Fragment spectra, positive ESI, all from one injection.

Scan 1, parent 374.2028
168.0743 9
274.1149 11 C15H14F2N3+ loss of C6H12O
286.1147 91 C16H14F2N3+ loss of C5H12O
304.1251 100 C16H16F2N3O+ loss of C5H10
356.1914 8 C21H24F2N3+ loss of H2O
374.2020 11 precursor
Annotation: Ion C21H26F2N3O+; neutral C21H25F2N3O, RDBE 10; structure open. Observed at 4.8 min.

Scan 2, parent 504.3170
319.1024 5 C13H19O9+ loss of C12H27N
375.1665 100 C17H27O9+ loss of C8H19N
431.2283 64 C21H35O9+ loss of C4H11N
487.2889 20 C25H43O9+ loss of NH3
Annotation: Best formula C25H42O9 as [M+NH4]+; not identified further. Observed at 14.9 min.

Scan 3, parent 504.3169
319.1040 6 C13H19O9+ loss of C12H27N
375.1667 100 C17H27O9+ loss of C8H19N
431.2282 65 C21H35O9+ loss of C4H11N
487.2894 19 C25H43O9+ loss of NH3
Annotation: Ion C25H46NO9+; neutral C25H42O9, RDBE 5; structure open. Observed at 15.9 min.

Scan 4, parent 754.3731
102.1264 12
146.9794 6 C3HNO6+•
184.0704 23
191.1400 3 C8H19N2O3+
213.1216 11 C8H15N5O2+•
214.1249 5
219.1719 9 C8H20FN6+
507.1853 3
535.3415 5
548.2619 4
562.2423 15
563.2465 41
564.2502 11
697.3203 10
698.3288 3
723.3316 4 C40H44FN6O6+ loss of CH5N
724.3359 28 C40H45FN6O6+•
754.3766 100 precursor
Annotation: Ion C41H49FN7O6+; neutral C41H48FN7O6, RDBE 21; structure open. Observed at 29.5 min.

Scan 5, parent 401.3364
95.0844 12
109.0999 7
175.1095 13
189.1249 8
203.1403 6
217.1557 8 C10H21N2O3+ loss of C12H24O
229.1557 8 C11H21N2O3+ loss of C11H24O
243.1712 5 C12H23N2O3+ loss of C10H22O
247.2386 5 C13H31N2O2+ loss of C9H14O2
253.1914 5
257.1867 8 C13H25N2O3+ loss of C9H20O
271.2019 9 C14H27N2O3+ loss of C8H18O
325.2840 6 C19H37N2O2+ loss of C3H8O2
329.2799 9 C18H37N2O3+ loss of C4H8O
355.3313 10 C21H43N2O2+ loss of CH2O2
365.3156 26 C22H41N2O2+ loss of 2 H2O
383.3261 100 C22H43N2O3+ loss of H2O
401.3365 57 precursor
Annotation: Best formula C22H44N2O4 as [M+H]+; not identified further. Observed at 35.2 min.

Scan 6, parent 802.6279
184.0410 100
186.0120 25
273.2277 6
477.3554 8
489.0867 7
508.3553 10
550.3932 9
589.5861 14
617.8943 20
622.8585 14
661.6113 54 C43H81O4+ loss of C2H8NO4P
679.6937 11
681.8976 7
704.5599 16 C39H79NO7P+ loss of C6H10O
743.5859 6
758.3328 12
759.6982 23
776.6488 6
Annotation: PE 40:1, C45H88NO8P, [M+H]+; phosphatidylethanolamine by its class-specific fragments. Observed at 59.8 min.

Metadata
Organism or sample type: Homo sapiens
Acquired on: LTQ Orbitrap Velos
Preparation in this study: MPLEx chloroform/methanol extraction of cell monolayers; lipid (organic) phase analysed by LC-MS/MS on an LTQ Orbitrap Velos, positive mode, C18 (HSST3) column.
Time: 24 h
Strain: Calu-3
Treatment: mock infection
Extract: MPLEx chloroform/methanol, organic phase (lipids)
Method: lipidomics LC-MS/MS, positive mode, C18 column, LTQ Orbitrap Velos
Material: cultured lung cells, lipid extract
Data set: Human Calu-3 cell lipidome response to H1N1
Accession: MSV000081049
